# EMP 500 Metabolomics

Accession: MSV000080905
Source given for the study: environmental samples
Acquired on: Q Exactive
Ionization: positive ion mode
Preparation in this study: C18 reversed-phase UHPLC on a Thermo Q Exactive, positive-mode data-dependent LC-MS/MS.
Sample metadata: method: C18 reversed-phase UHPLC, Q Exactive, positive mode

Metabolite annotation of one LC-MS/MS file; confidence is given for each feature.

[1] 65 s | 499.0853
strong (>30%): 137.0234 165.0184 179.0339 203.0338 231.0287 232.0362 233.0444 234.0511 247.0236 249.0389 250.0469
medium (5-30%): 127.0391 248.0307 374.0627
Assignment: The ion is C24H19O12+.
Annotated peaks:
374.0627 C18H14O9+•
250.0469 C12H10O6+•
249.0389 C12H9O6+
248.0307 C12H8O6+•
247.0236 C12H7O6+
234.0511 C12H10O5+•
233.0444 C12H9O5+
232.0362 C12H8O5+•
231.0287 C12H7O5+
203.0338 C11H7O4+
179.0339 C9H7O4+
165.0184 C8H5O4+
137.0234 C7H5O3+
127.0391 C6H7O3+

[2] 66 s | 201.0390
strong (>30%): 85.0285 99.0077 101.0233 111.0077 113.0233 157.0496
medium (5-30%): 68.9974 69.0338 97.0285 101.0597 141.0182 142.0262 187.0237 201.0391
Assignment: The ion is C8H9O6+.
Annotated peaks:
201.0391 precursor
187.0237 C7H7O6+ (CH2 lost)
157.0496 C7H9O4+ (CO2 lost)
142.0262 C6H6O4+•
141.0182 C6H5O4+ (C2H4O2 lost)
113.0233 C5H5O3+ (C3H4O3 lost)
111.0077 C5H3O3+ (C3H6O3 lost)
101.0597 C5H9O2+ (C3O4 lost)
101.0233 C4H5O3+
99.0077 C4H3O3+
97.0285 C5H5O2+
85.0285 C4H5O2+
69.0338 C4H5O+
68.9974 C3HO2+

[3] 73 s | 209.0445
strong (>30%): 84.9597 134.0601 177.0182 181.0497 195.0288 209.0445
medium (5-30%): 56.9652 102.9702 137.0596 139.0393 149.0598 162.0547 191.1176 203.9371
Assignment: The ion is C10H9O5+.
Annotated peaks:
209.0445 precursor
195.0288 C9H7O5+ (CH2 lost)
181.0497 C9H9O4+ (CO lost)
177.0182 C9H5O4+ (CH4O lost)
139.0393 C7H7O3+ (C3H2O2 lost)
137.0596 C8H9O2+ (C2O3 lost)

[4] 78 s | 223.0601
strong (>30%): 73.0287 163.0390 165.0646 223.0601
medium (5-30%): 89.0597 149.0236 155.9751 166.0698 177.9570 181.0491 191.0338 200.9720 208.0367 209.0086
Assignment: The ion is C11H11O5+.
Annotated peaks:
223.0601 precursor
208.0367 C10H8O5+•
191.0338 C10H7O4+ (CH4O lost)
181.0491 C9H9O4+ (C2H2O lost)
163.0390 C9H7O3+ (C2H4O2 lost)
149.0236 C8H5O3+ (C3H6O2 lost)
73.0287 C3H5O2+
Chance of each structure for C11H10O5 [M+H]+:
Graphisquinone, COC1=C(OC)C(=O)c2oc(C)cc2C1=O: 0.15
none of these: 0.85

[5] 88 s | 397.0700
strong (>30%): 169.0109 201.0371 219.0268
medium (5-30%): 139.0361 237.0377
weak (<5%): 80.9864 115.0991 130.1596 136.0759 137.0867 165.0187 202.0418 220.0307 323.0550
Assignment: Unknown.

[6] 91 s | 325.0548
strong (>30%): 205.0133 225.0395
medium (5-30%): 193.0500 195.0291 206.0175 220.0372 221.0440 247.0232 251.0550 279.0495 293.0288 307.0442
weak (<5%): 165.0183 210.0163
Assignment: The ion is C14H13O9+.
Annotated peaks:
307.0442 C14H11O8+ (H2O lost)
293.0288 C13H9O8+ (CH4O lost)
279.0495 C13H11O7+ (CH2O2 lost)
251.0550 C12H11O6+ (C2H2O3 lost)
247.0232 C12H7O6+ (C2H6O3 lost)
225.0395 C10H9O6+
221.0440 C11H9O5+
195.0291 C9H7O5+
193.0500 C10H9O4+

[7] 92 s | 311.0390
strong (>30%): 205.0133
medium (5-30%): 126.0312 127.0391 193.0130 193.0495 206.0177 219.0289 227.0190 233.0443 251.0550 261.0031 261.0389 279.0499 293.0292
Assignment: The ion is C13H11O9+.
Annotated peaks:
293.0292 C13H9O8+ (H2O lost)
233.0443 C12H9O5+ (CH2O4 lost)
227.0190 C9H7O7+ (C4H4O2 lost)
219.0289 C11H7O5+ (C2H4O4 lost)
193.0495 C10H9O4+
193.0130 C9H5O5+
127.0391 C6H7O3+
126.0312 C6H6O3+•

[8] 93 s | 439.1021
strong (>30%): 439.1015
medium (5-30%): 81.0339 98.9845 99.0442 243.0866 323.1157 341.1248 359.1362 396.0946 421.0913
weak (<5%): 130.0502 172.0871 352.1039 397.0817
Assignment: Likely formula C17H19N4O8P ([M+H]+, ion C17H20N4O8P+). Likely class: Pteridines and derivatives.
Annotated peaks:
439.1015 precursor
421.0913 C17H18N4O7P+ (H2O lost)
397.0817 C16H18N2O8P+ (CH2N2 lost)
396.0946 C16H19N3O7P+ (HNCO lost)
359.1362 C17H19N4O5+ (HPO3 lost)
341.1248 C17H17N4O4+ (H3PO4 lost)
323.1157 C15H20N2O4P+
172.0871 C10H10N3+
130.0502 C5H8NO3+
99.0442 C5H7O2+
98.9845 H4O4P+
81.0339 C5H5O+
Chance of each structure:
Cc1cc2nc3c(O)nc(=O)nc-3n(CC(O)C(O)C3COP(=O)(O)O3)c2cc1C as [M+H]+: 0.14
flavin mononucleotide, Cc1cc2nc3c(O)nc(=O)nc-3n(CC(O)C(O)C(O)COP(=O)(O)O)c2cc1C as [M+H-H2O]+: 0.04
Cc1cc2nc3c(=O)[nH]c(=O)nc-3n(CC(O)C3OP(=O)(O)OCC3O)c2cc1C as [M+H]+ (in silico): 0.03
none of these: 0.79

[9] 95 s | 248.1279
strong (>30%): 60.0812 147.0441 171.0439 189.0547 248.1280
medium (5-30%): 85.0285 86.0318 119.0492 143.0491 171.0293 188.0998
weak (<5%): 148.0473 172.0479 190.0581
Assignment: The ion is C14H18NO3+.
Annotated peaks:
248.1280 precursor
189.0547 C11H9O3+ (C3H9N lost)
171.0439 C11H7O2+ (C3H11NO lost)
147.0441 C9H7O2+
143.0491 C10H7O+
119.0492 C8H7O+
85.0285 C4H5O2+
60.0812 C3H10N+

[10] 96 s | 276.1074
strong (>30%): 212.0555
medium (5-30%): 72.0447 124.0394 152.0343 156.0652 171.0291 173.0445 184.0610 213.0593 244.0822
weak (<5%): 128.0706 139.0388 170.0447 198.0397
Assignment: Likely formula C11H17NO7 ([M+H]+, ion C11H18NO7+).
Annotated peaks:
244.0822 C10H14NO6+ (CH4O lost)
212.0555 C9H10NO5+ (C2H8O2 lost)
184.0610 C8H10NO4+ (C3H8O3 lost)
173.0445 C7H9O5+
171.0291 C7H7O5+
170.0447 C7H8NO4+
156.0652 C7H10NO3+
139.0388 C7H7O3+
128.0706 C6H10NO2+
124.0394 C6H6NO2+
72.0447 C3H6NO+

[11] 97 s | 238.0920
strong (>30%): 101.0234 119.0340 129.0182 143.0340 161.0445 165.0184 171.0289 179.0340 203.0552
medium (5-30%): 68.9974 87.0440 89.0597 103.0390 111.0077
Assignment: Likely formula C8H12O7 ([M+NH4]+, ion C8H16NO7+).
Annotated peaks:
203.0552 C8H11O6+ (H2O + NH3 lost)
171.0289 C7H7O5+ (CH9NO2 lost)
161.0445 C6H9O5+ (C2H7NO2 lost)
143.0340 C6H7O4+ (C2H9NO3 lost)
129.0182 C5H5O4+
119.0340 C4H7O4+
111.0077 C5H3O3+
103.0390 C4H7O3+
101.0234 C4H5O3+
89.0597 C4H9O2+
87.0440 C4H7O2+
68.9974 C3HO2+
Chance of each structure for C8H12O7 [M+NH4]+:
COC(=O)CC(O)(C(=O)OC)C(=O)OC (in silico): 0.09
dimethyl citrate, COC(=O)CC(O)(CC(=O)O)C(=O)OC: 0.09
Citronensauredimethylester, COC(=O)CC(O)(CC(=O)OC)C(=O)O: 0.03
none of these: 0.79

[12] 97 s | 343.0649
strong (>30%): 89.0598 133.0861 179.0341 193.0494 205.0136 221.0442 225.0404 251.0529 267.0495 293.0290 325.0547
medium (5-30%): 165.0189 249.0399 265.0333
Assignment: Tentative composition C14H15O10+.
Annotated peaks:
325.0547 C14H13O9+ (H2O lost)
293.0290 C13H9O8+ (CH6O2 lost)
267.0495 C12H11O7+ (C2H4O3 lost)
265.0333 C12H9O7+ (C2H6O3 lost)
249.0399 C12H9O6+ (C2H6O4 lost)
225.0404 C10H9O6+
221.0442 C11H9O5+
193.0494 C10H9O4+
179.0341 C9H7O4+
165.0189 C8H5O4+
89.0598 C4H9O2+
